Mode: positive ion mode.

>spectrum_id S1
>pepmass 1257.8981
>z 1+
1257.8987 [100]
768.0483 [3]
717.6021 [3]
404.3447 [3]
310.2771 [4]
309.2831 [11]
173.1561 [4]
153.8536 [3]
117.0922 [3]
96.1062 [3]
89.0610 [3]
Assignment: Unassigned. Elutes at 405 s.

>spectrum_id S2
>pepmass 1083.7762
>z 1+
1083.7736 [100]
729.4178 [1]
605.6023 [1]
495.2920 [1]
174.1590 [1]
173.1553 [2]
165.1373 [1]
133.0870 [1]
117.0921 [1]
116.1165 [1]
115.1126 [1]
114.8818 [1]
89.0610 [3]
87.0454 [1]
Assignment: Unknown. Elutes at 376 s.

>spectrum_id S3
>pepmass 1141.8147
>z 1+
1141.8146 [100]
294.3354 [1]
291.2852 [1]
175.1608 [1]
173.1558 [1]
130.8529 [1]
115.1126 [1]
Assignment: No annotation. Elutes at 385 s.

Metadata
Species: Homo sapiens
Instrument: Q Exactive
Preparation in this study: Skin swabs extracted and analysed by untargeted LC-MS/MS on a Q Exactive.
This injection: material: skin swab
Dataset: MS Person Group 2
Tags: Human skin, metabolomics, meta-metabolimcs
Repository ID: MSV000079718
